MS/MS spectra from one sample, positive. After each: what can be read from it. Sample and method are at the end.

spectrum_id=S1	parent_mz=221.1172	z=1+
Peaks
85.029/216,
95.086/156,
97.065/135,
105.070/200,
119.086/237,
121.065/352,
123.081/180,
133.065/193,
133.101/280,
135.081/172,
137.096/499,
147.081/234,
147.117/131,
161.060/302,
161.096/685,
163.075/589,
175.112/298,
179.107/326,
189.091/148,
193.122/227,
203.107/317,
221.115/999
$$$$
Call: No confident match or formula. tR 366 s.

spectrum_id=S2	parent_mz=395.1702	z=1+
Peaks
201.092/311 [C13H13O2+],
215.107/353 [C14H15O2+],
229.086/288 [C14H13O3+],
229.122/316 [C15H17O2+],
243.102/335 [C15H15O3+],
257.081/250,
257.116/304,
271.099/257,
271.129/265,
275.124/253,
285.112/376 [C17H17O4+],
289.108/273 [C16H17O5+],
299.128/298 [C18H19O4+],
303.124/295 [C17H19O5+],
317.102/281 [C17H17O6+],
317.139/451 [C18H21O5+],
335.113/278 [C17H19O7+],
345.133/261,
363.102/292,
363.148/345,
377.163/292,
395.171/999 [C20H27O8+ precursor]
$$$$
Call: Likely formula C20H26O8 ([M+H]+, ion C20H27O8+). tR 367 s.

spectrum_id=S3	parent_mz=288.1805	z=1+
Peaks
55.055/17,
69.071/91 [C5H9+],
83.050/14,
96.081/319 [C6H10N+],
97.065/48 [C6H9O+],
111.044/120 [C6H7O2+],
114.092/999 [C6H12NO+],
115.076/53 [C6H11O2+],
129.055/32,
129.091/217 [C7H13O2+],
143.070/41 [C7H11O3+],
146.118/131 [C7H16NO2+],
161.081/27,
178.123/64 [C11H16NO+],
180.138/34,
206.118/249 [C12H16NO2+],
221.118/15,
224.128/413 [C12H18NO3+],
228.160/193 [C12H22NO3+],
256.154/386 [C13H22NO4+],
270.243/29,
288.182/78 [C14H26NO5+ precursor]
$$$$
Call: Likely formula C14H25NO5 ([M+H]+, ion C14H26NO5+). Likely class: Fatty Acyls. tR 367 s.
Chance of each structure for C14H25NO5 [M+H]+: COC(=O)CCCCCNC(=O)CCCCCC(=O)O (in silico), p=0.10 | COC(=O)CCCCCNC(=O)CCCCC(=O)OC (in silico), p=0.05 | something else, p=0.85

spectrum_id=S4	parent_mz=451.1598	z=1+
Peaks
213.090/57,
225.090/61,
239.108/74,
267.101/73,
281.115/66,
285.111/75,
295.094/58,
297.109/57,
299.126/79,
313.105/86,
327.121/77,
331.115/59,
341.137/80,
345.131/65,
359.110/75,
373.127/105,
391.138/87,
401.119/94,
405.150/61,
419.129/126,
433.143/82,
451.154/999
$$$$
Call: Not annotated. tR 368 s.

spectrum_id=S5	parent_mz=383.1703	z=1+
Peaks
109.065/643 [C7H9O+],
159.081/663 [C11H11O+],
163.075/677 [C10H11O2+],
173.096/667 [C12H13O+],
175.075/609 [C11H11O2+],
189.091/866 [C12H13O2+],
203.070/697 [C12H11O3+],
203.107/681 [C13H15O2+],
217.086/999 [C13H13O3+],
231.101/723 [C14H15O3+],
245.081/967,
245.117/858 [C15H17O3+],
259.097/629,
259.131/736,
273.111/732,
277.106/579,
287.127/679,
305.104/755 [C16H17O6+],
305.135/758,
323.113/705 [C16H19O7+],
333.133/626 [C18H21O6+],
351.150/599
$$$$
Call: Likely formula C19H26O8 ([M+H]+, ion C19H27O8+). tR 369 s.

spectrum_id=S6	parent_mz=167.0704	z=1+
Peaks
55.019/203 [C3H3O+],
55.055/35,
67.055/16,
79.055/32,
83.086/170 [C6H11+],
84.960/119,
91.055/15,
93.070/133 [C7H9+],
95.050/18,
95.086/16,
97.065/19,
102.971/24,
107.049/17,
107.086/25,
111.044/89 [C6H7O2+],
111.081/382 [C7H11O+],
121.065/111 [C8H9O+],
121.101/12,
129.055/27,
139.075/999 [C8H11O2+],
149.060/36,
167.070/260 [C9H11O3+ precursor]
$$$$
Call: Ion formula C9H11O3+; adduct and structure open. tR 370 s.

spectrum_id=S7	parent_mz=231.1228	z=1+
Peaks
55.018/26,
83.086/22,
93.070/151 [C7H9+],
111.081/117 [C7H11O+],
115.040/19,
121.065/90 [C8H9O+],
139.075/999 [C8H11O2+],
143.086/31,
153.091/48 [C9H13O2+],
157.086/25,
157.101/31,
167.070/699 [C9H11O3+],
171.080/34,
171.102/60 [C9H15O3+],
171.117/39,
185.081/26,
185.096/20,
185.133/18,
199.075/17,
199.096/52 [C10H15O4+],
203.070/17,
203.107/24
$$$$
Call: Likely formula C11H18O5 ([M+H]+, ion C11H19O5+). tR 370 s.
Chance of each structure for C11H18O5 [M+H]+: dimethyl 4-oxononanedioate, COC(=O)CCCCC(=O)CCC(=O)OC, p=0.18 | something else, p=0.82

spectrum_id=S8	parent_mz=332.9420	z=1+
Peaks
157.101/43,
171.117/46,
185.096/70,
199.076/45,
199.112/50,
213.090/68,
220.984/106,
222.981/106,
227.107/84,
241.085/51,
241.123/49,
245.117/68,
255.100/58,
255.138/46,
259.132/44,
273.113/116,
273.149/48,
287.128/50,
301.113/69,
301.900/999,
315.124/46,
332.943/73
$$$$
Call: Not annotated. tR 371 s.

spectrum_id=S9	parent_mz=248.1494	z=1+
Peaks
56.965/55,
93.070/74 [C7H9+],
111.081/56 [C7H11O+],
121.065/62 [C8H9O+],
131.086/43 [C10H11+],
139.075/714 [C8H11O2+],
145.101/40,
159.117/41,
160.074/147,
160.120/41,
167.070/999 [C9H11O3+],
171.102/90 [C9H15O3+],
174.101/43,
185.080/57 [C9H13O4+],
188.070/508,
188.107/68,
188.117/46,
199.097/420 [C10H15O4+],
216.066/429,
216.102/67,
230.118/48,
230.191/44
$$$$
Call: Likely formula C11H18O5 ([M+NH4]+, ion C11H22NO5+). tR 372 s.

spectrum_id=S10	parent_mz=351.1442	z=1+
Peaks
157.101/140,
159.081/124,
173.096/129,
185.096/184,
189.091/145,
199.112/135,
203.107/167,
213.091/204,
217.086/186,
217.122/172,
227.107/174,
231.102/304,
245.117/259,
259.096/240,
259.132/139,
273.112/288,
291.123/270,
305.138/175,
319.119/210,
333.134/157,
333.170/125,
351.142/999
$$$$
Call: Unassigned. tR 372 s.

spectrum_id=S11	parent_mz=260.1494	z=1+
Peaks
55.019/50 [C3H3O+],
56.966/11,
69.071/80 [C5H9+],
86.097/441 [C5H12N+],
87.045/112 [C4H7O2+],
97.065/20,
100.040/133 [C4H6NO2+],
115.039/999 [C5H7O3+],
129.091/17,
146.118/84 [C7H16NO2+],
168.102/237 [C9H14NO2+],
200.072/16,
200.128/309 [C10H18NO3+],
228.064/18,
228.123/165 [C11H18NO4+],
228.160/12,
232.099/14,
237.070/14
$$$$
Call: Ion formula C12H22NO5+; adduct and structure open. Likely class: Carboxylic acids and derivatives. tR 374 s.

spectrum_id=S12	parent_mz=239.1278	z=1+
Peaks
85.029/315 [C4H5O2+],
105.070/312 [C8H9+],
107.086/285 [C8H11+],
109.065/297 [C7H9O+],
111.044/283 [C6H7O2+],
119.086/405 [C9H11+],
121.101/260 [C9H13+],
123.081/536 [C8H11O+],
125.096/358 [C8H13O+],
133.101/325 [C10H13+],
137.060/303 [C8H9O2+],
137.096/538 [C9H13O+],
151.076/428 [C9H11O2+],
161.096/710 [C11H13O+],
165.091/462 [C10H13O2+],
179.070/946 [C10H11O3+],
179.107/999 [C11H15O2+],
181.086/450 [C10H13O3+],
207.065/298,
207.101/646 [C12H15O3+],
221.117/478,
239.128/580 [C13H19O4+ precursor]
$$$$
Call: Ion formula C13H19O4+; adduct and structure open. tR 377 s.

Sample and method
Source given for the study: environmental samples
Sample: method: laboratory 7; material: algae extract 45% in marine DOM; extract: PPL solid-phase extraction
Title: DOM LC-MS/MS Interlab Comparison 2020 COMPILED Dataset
